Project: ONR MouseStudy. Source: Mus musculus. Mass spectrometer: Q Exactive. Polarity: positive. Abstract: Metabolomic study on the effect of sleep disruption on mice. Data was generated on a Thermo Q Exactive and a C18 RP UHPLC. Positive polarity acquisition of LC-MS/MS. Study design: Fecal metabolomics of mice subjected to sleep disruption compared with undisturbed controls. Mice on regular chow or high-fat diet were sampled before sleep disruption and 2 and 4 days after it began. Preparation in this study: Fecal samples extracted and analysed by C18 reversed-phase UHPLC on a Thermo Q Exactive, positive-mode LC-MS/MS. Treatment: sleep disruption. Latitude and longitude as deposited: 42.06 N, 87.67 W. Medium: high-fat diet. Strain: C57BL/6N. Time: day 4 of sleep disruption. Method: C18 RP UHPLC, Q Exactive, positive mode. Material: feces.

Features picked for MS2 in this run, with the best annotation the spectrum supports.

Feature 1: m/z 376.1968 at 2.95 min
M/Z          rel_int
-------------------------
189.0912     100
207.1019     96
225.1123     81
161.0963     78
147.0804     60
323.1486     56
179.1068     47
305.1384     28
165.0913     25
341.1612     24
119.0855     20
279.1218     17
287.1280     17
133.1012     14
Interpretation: Likely formula C17H26O8 ([M+NH4]+, ion C17H30NO8+).
Fragment ions: 119.0855: C9H11+; 133.1012: C10H13+; 147.0804: C10H11O+; 161.0963: C11H13O+; 165.0913: C10H13O2+; 179.1068: C11H15O2+; 189.0912: C12H13O2+; 225.1123: C12H17O4+; 279.1218: C15H19O5+; 287.1280: C17H19O4+; 305.1384: C17H21O5+; 323.1486: C17H23O6+; 341.1612: C17H25O7+

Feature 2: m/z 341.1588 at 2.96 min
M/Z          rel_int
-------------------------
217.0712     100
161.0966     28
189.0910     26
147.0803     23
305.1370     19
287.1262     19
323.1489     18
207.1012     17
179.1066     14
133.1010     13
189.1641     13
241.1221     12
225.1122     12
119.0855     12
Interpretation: Tentative composition C17H25O7+. Another ion of the same compound would help confirm this.
Fragment ions: 119.0855: C9H11+; 133.1010: C10H13+; 147.0803: C10H11O+; 161.0966: C11H13O+; 179.1066: C11H15O2+; 189.0910: C12H13O2+; 189.1641: C14H21+; 207.1012: C12H15O3+; 217.0712: C9H13O6+; 225.1122: C12H17O4+; 241.1221: C16H17O2+; 287.1262: C17H19O4+; 305.1370: C17H21O5+; 323.1489: C17H23O6+

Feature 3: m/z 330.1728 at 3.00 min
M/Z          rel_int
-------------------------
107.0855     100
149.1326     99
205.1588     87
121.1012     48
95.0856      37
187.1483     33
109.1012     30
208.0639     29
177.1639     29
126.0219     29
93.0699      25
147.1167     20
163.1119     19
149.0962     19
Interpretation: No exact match. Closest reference: FA 18:3 amide of taurine ([M+H]+ 386.2360), shifted by -56.0626 (-C4H8). Likely C16H27NO4S, observed as [M+H]+. Treat the relationship as a lead only.
Fragment ions: 93.0699: C7H9+; 95.0856: C7H11+; 107.0855: C8H11+; 109.1012: C8H13+; 121.1012: C9H13+; 126.0219: C2H8NO3S+; 147.1167: C11H15+; 149.0962: C10H13O+; 149.1326: C11H17+; 163.1119: C11H15O+; 177.1639: C13H21+; 187.1483: C14H19+; 205.1588: C14H21O+

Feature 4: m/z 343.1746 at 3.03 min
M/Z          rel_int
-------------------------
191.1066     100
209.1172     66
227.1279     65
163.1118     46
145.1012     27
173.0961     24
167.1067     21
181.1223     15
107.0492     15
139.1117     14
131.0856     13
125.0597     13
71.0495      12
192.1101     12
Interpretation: The ion is C17H27O7+.
Fragment ions: 71.0495: C4H7O+; 107.0492: C7H7O+; 125.0597: C7H9O2+; 131.0856: C10H11+; 139.1117: C9H15O+; 145.1012: C11H13+; 163.1118: C11H15O+; 167.1067: C10H15O2+; 173.0961: C12H13O+; 181.1223: C11H17O2+; 191.1066: C12H15O2+; 209.1172: C12H17O3+; 227.1279: C12H19O4+

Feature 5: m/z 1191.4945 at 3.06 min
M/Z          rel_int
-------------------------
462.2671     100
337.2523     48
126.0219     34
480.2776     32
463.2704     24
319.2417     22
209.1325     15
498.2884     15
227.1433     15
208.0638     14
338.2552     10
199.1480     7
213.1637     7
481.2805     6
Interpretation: Unknown.

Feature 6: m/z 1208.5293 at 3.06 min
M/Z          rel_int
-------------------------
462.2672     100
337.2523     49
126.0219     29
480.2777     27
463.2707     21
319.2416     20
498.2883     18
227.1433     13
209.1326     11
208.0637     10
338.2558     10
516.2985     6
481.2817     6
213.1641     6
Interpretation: No confident match or formula.

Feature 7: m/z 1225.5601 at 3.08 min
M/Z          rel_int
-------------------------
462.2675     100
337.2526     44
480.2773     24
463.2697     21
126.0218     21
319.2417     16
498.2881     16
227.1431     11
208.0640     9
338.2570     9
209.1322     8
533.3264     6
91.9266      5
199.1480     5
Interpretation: Unknown.

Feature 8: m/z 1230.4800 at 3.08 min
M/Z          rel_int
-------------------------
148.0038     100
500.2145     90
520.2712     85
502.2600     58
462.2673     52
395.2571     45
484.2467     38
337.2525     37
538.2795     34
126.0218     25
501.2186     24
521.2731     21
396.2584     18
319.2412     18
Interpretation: Unassigned.

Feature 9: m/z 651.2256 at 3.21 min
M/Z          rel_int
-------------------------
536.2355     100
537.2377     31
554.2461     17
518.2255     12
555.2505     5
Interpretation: No confident match or formula.

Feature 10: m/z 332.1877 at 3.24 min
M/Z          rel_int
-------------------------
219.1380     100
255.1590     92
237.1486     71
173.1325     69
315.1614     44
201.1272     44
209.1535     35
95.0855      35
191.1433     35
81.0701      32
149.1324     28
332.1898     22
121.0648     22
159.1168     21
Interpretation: The ion is C16H30NO4S+.
Fragment ions: 81.0701: C6H9+; 95.0855: C7H11+; 121.0648: C8H9O+; 149.1324: C11H17+; 159.1168: C12H15+; 173.1325: C13H17+; 191.1433: C13H19O+; 201.1272: C14H17O+; 209.1535: C13H21O2+; 219.1380: C14H19O2+; 237.1486: C14H21O3+; 255.1590: C14H23O4+; 315.1614: C16H27O4S+; 332.1898: C16H30NO4S+ (precursor)

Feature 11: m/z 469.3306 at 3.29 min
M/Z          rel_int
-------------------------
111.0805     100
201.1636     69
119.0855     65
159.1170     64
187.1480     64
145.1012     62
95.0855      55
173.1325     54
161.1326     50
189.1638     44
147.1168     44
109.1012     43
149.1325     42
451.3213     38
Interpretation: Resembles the [M+H-H2O]+ spectrum of Asiatic Acid (CC1CCC2(C(=O)O)CCC3(C)C(=CCC4C5(C)CC(O)C(O)C(C)(CO)C5CCC43C)C2C1C, m/z 471.3469); the precursor differs by -H2. That gives C30H45O4+. The formula is firmer than the structure.
Fragment ions: 95.0855: C7H11+; 109.1012: C8H13+; 119.0855: C9H11+; 145.1012: C11H13+; 147.1168: C11H15+; 149.1325: C11H17+; 159.1170: C12H15+; 161.1326: C12H17+; 173.1325: C13H17+; 187.1480: C14H19+; 189.1638: C14H21+; 201.1636: C15H21+; 451.3213: C30H43O3+

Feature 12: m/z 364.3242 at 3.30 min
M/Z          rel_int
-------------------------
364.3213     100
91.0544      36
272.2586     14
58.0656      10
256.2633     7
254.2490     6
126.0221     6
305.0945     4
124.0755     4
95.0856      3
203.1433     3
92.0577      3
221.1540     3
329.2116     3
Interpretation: The ion is C23H42NO2+.
Fragment ions: 58.0656: C3H8N+; 91.0544: C7H7+; 95.0856: C7H11+; 124.0755: C7H10NO+; 221.1540: C14H21O2+; 254.2490: C16H32NO+; 256.2633: C16H34NO+; 272.2586: C16H34NO2+; 364.3213: C23H42NO2+ (precursor)
Structure candidates for C23H42NO2 [M]+, most likely first: benzoxonium chloride, CCCCCCCCCCCC[N+](CCO)(CCO)Cc1ccccc1, p=0.14; C[N+](C)(CCCCCCCCCCCCC(O)CO)Cc1ccccc1 (in silico), p=0.05; none of these, p=0.81

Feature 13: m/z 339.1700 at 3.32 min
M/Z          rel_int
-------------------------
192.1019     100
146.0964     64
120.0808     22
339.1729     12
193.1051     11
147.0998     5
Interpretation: The ion is C20H23N2O3+.
Fragment ions: 120.0808: C8H10N+; 146.0964: C10H12N+; 192.1019: C11H14NO2+; 339.1729: C20H23N2O3+ (precursor)
Structure candidates for C20H22N2O3 [M+H]+, most likely first: CC(NC(Cc1ccccc1)C(=O)O)C(=O)N1CCc2ccccc21 (in silico), p=0.13; none of these, p=0.87

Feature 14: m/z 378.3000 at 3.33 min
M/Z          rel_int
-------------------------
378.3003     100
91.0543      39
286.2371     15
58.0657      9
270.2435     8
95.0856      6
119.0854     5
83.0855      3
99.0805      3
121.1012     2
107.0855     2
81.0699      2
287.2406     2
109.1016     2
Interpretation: The ion is C23H40NO3+.
Fragment ions: 58.0657: C3H8N+; 81.0699: C6H9+; 83.0855: C6H11+; 91.0543: C7H7+; 95.0856: C7H11+; 99.0805: C6H11O+; 107.0855: C8H11+; 109.1016: C8H13+; 119.0854: C9H11+; 121.1012: C9H13+; 270.2435: C16H32NO2+; 286.2371: C16H32NO3+; 378.3003: C23H40NO3+ (precursor)

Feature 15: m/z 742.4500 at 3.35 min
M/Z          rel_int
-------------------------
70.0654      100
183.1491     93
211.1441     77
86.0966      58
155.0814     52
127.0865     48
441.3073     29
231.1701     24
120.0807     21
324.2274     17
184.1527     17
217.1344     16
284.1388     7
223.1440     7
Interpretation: Likely formula C38H59N7O8 ([M+H]+, ion C38H60N7O8+).
Fragment ions: 70.0654: C4H8N+; 86.0966: C5H12N+; 120.0807: C8H10N+; 127.0865: C6H11N2O+; 155.0814: C7H11N2O2+; 183.1491: C10H19N2O+; 211.1441: C11H19N2O2+; 217.1344: C13H17N2O+; 223.1440: C12H19N2O2+; 231.1701: C11H23N2O3+; 284.1388: C16H18N3O2+; 324.2274: C17H30N3O3+; 441.3073: C22H41N4O5+
Structure candidates for C38H59N7O8 [M+H]+, most likely first: CCC(C)C(NC(=O)C(NC(=O)C1CCCN1C(=O)C(Cc1ccccc1)NC(=O)C1CCCN1C(=O)CN)C(C)CC)C(=O)NC(C(=O)O)C(C)C, p=0.48; CCC(C)C(NC(=O)C1CCCN1C(=O)C(Cc1ccccc1)NC(=O)C1CCCN1C(=O)CN)C(=O)NC(CC(C)C)C(=O)NC(C(=O)O)C(C)C, p=0.12; none of these, p=0.40

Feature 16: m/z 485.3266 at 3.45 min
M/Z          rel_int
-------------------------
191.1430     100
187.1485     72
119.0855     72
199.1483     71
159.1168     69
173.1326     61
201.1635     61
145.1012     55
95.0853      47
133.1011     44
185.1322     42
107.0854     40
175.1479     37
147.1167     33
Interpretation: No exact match. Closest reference: Machaerogenin, CC1(CO)CC2C3=CCC4C5(C)CCC(O)C(C)(C)C5CCC4(C)C3(C)CCC23CC1OC3=O ([M+H]+ 471.3469), shifted by +13.9793 (+O -H2). So [M+H]+ of C30H44O5. The scaffold is a hypothesis.
Fragment ions: 95.0853: C7H11+; 107.0854: C8H11+; 119.0855: C9H11+; 133.1011: C10H13+; 145.1012: C11H13+; 147.1167: C11H15+; 159.1168: C12H15+; 173.1326: C13H17+; 175.1479: C13H19+; 185.1322: C14H17+; 187.1485: C14H19+; 191.1430: C13H19O+; 199.1483: C15H19+; 201.1635: C15H21+

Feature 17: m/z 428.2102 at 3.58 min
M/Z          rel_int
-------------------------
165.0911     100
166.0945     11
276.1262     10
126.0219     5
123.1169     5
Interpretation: Likely formula C21H33NO6S ([M+H]+, ion C21H34NO6S+).
Fragment ions: 123.1169: C9H15+; 126.0219: C2H8NO3S+; 165.0911: C10H13O2+; 276.1262: C12H22NO4S+
Structure candidates for C21H33NO6S [M+H]+, most likely first: Cc1c(C)c2c(c(C)c1O)CCC(C)(CCCC(C)C(=O)NCCS(=O)(=O)O)O2 (in silico), p=0.23; none of these, p=0.77

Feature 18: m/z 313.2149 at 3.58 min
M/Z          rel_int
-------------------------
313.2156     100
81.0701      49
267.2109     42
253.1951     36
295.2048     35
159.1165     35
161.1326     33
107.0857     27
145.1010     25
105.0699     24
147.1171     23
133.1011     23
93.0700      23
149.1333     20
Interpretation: The ion is C21H29O2+.
Fragment ions: 81.0701: C6H9+; 93.0700: C7H9+; 105.0699: C8H9+; 107.0857: C8H11+; 133.1011: C10H13+; 145.1010: C11H13+; 147.1171: C11H15+; 149.1333: C11H17+; 159.1165: C12H15+; 161.1326: C12H17+; 253.1951: C19H25+; 267.2109: C20H27+; 295.2048: C21H27O+; 313.2156: C21H29O2+ (precursor)

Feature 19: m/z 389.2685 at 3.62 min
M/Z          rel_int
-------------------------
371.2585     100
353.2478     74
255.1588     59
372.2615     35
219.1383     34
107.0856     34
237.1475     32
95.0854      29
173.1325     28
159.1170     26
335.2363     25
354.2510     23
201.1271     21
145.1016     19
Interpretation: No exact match. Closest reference: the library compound, CC(CCC(=O)O)C1CCC2C3CC(=O)C4CC(O)CCC4(C)C3CCC12C ([M+H-H2O]+ 373.2737), shifted by +15.9949 (+O). That gives C24H37O4+. The formula is firmer than the structure.
Fragment ions: 95.0854: C7H11+; 107.0856: C8H11+; 145.1016: C11H13+; 159.1170: C12H15+; 173.1325: C13H17+; 201.1271: C14H17O+; 219.1383: C14H19O2+; 335.2363: C24H31O+; 353.2478: C24H33O2+; 371.2585: C24H35O3+

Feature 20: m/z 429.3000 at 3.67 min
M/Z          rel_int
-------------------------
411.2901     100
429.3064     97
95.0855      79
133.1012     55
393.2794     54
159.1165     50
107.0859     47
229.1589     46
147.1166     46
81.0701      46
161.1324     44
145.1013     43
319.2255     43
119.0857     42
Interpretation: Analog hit: 3-Dehydrocholic acid | CC(CCC(=O)O)C1CCC2C3C(O)CC4CC(=O)CCC4(C)C3CC(O)C12C | [M+H-2H2O]+ | delta +58.0419 | +C3H6O. That gives C27H41O4+. The formula is firmer than the structure.
Fragment ions: 95.0855: C7H11+; 107.0859: C8H11+; 119.0857: C9H11+; 133.1012: C10H13+; 145.1013: C11H13+; 147.1166: C11H15+; 159.1165: C12H15+; 161.1324: C12H17+; 229.1589: C16H21O+; 319.2255: C20H31O3+; 393.2794: C27H37O2+; 411.2901: C27H39O3+

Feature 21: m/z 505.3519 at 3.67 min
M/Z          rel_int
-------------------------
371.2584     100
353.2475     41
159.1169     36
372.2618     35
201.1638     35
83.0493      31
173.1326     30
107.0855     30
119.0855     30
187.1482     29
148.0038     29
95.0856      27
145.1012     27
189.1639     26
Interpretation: The ion is C30H49O6+.
Fragment ions: 83.0493: C5H7O+; 95.0856: C7H11+; 107.0855: C8H11+; 119.0855: C9H11+; 145.1012: C11H13+; 159.1169: C12H15+; 173.1326: C13H17+; 187.1482: C14H19+; 189.1639: C14H21+; 201.1638: C15H21+; 371.2584: C24H35O3+

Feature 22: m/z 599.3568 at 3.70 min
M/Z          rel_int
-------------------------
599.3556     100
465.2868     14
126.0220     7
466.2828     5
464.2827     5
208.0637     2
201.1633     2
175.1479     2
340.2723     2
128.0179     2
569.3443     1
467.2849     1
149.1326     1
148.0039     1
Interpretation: Likely formula C33H52O8 ([M+Na]+, ion C33H52NaO8+). Another ion of the same compound would help confirm this.
Fragment ions: 149.1326: C11H17+; 175.1479: C13H19+; 201.1633: C15H21+; 340.2723: C22H37NaO+•; 465.2868: C26H41O7+; 569.3443: C32H50NaO7+; 599.3556: C33H52NaO8+ (precursor)

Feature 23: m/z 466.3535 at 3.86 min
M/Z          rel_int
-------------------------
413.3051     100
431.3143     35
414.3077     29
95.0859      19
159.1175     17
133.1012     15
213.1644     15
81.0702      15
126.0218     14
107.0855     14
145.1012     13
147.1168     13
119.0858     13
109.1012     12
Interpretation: Likely formula C27H44O5 ([M+NH4]+, ion C27H48NO5+).
Fragment ions: 81.0702: C6H9+; 95.0859: C7H11+; 107.0855: C8H11+; 109.1012: C8H13+; 119.0858: C9H11+; 133.1012: C10H13+; 145.1012: C11H13+; 147.1168: C11H15+; 159.1175: C12H15+; 213.1644: C16H21+; 413.3051: C27H41O3+; 431.3143: C27H43O4+
Structure candidates for C27H44O5 [M+NH4]+, most likely first: CC(=CCCC(C)C1CCC2C3C(O)CC4CC(O)CCC4(C)C3CC(O)C12C)C(=O)O, p=0.12; CC(CCC(O)C(C)C(=O)O)C1CCC2C3C(O)C=C4CC(O)CCC4(C)C3CCC12C, p=0.07; none of these, p=0.81

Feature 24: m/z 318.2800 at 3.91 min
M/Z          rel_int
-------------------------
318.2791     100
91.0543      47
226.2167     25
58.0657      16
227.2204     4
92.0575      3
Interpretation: Likely formula C21H36NO ([M]+, ion C21H36NO+).
Fragment ions: 58.0657: C3H8N+; 91.0543: C7H7+; 226.2167: C14H28NO+; 318.2791: C21H36NO+ (precursor)
Structure candidates for C21H36NO [M]+, most likely first: CC(=O)CCCCCCCCCC[N+](C)(C)Cc1ccccc1 (in silico), p=0.23; none of these, p=0.77

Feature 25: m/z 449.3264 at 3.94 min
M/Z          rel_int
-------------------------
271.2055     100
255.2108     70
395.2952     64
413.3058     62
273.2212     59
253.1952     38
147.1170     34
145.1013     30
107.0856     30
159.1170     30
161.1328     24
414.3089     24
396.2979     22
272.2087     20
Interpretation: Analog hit: 5beta-Bufol | CC(CCCC(C)(O)CO)C1CCC2C3C(O)CC4CC(O)CCC4(C)C3CC(O)C12C | [M+H-H2O]+ | delta +13.9793 | +O -H2. That gives C27H45O5+. The link is tentative.
Fragment ions: 107.0856: C8H11+; 145.1013: C11H13+; 147.1170: C11H15+; 159.1170: C12H15+; 161.1328: C12H17+; 255.2108: C19H27+; 271.2055: C19H27O+; 273.2212: C19H29O+; 395.2952: C27H39O2+; 413.3058: C27H41O3+

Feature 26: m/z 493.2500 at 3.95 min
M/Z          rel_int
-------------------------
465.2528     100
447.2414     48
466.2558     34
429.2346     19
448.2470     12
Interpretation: Not annotated.

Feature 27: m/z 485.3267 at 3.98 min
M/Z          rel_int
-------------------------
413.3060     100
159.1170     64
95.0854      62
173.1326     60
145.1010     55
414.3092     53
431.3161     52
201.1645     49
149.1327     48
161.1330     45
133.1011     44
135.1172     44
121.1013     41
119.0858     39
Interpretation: Tentative composition C30H45O5+.
Fragment ions: 95.0854: C7H11+; 119.0858: C9H11+; 121.1013: C9H13+; 133.1011: C10H13+; 135.1172: C10H15+; 145.1010: C11H13+; 149.1327: C11H17+; 159.1170: C12H15+; 161.1330: C12H17+; 173.1326: C13H17+; 201.1645: C15H21+; 413.3060: C27H41O3+; 431.3161: C27H43O4+

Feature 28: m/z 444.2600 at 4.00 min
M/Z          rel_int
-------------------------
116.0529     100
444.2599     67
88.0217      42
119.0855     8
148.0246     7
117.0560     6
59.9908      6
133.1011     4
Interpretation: Not annotated.

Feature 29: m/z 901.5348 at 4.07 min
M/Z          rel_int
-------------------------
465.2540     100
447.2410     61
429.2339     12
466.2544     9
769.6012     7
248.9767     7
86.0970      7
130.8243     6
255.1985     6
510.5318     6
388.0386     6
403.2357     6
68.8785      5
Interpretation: Not annotated.

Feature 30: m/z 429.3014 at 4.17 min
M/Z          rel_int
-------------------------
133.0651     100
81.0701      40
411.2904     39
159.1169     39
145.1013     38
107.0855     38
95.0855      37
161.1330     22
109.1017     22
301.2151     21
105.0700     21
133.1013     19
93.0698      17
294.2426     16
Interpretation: Tentative composition C27H41O4+.
Fragment ions: 81.0701: C6H9+; 93.0698: C7H9+; 95.0855: C7H11+; 105.0700: C8H9+; 107.0855: C8H11+; 109.1017: C8H13+; 133.0651: C9H9O+; 133.1013: C10H13+; 145.1013: C11H13+; 159.1169: C12H15+; 161.1330: C12H17+; 301.2151: C20H29O2+; 411.2904: C27H39O3+

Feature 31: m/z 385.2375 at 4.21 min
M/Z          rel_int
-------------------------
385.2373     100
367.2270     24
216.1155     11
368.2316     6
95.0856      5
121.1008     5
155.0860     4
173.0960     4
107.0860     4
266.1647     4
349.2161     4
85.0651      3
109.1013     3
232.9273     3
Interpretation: Tentative composition C24H33O4+.
Fragment ions: 85.0651: C5H9O+; 95.0856: C7H11+; 107.0860: C8H11+; 109.1013: C8H13+; 121.1008: C9H13+; 155.0860: C12H11+; 173.0960: C12H13O+; 216.1155: C14H16O2+•; 349.2161: C24H29O2+; 367.2270: C24H31O3+; 385.2373: C24H33O4+ (precursor)

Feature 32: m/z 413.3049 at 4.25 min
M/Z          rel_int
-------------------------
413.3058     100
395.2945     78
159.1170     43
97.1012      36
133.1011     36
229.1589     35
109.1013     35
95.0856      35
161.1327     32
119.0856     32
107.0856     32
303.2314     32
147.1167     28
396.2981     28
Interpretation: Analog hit: Elemonic acid | CC(C)=CCCC(C(=O)O)C1CCC2(C)C3=C(CCC12C)C1(C)CCC(=O)C(C)(C)C1CC3 | [M+H]+ | delta -42.0470 | -C3H6. Formula C27H40O3, [M+H]+. The scaffold is a hypothesis.
Fragment ions: 95.0856: C7H11+; 107.0856: C8H11+; 109.1013: C8H13+; 119.0856: C9H11+; 133.1011: C10H13+; 147.1167: C11H15+; 159.1170: C12H15+; 161.1327: C12H17+; 229.1589: C16H21O+; 395.2945: C27H39O2+; 413.3058: C27H41O3+ (precursor)

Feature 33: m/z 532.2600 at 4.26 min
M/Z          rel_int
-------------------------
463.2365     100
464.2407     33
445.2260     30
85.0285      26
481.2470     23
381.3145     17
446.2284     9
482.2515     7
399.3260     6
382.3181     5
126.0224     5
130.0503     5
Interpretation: Unknown.
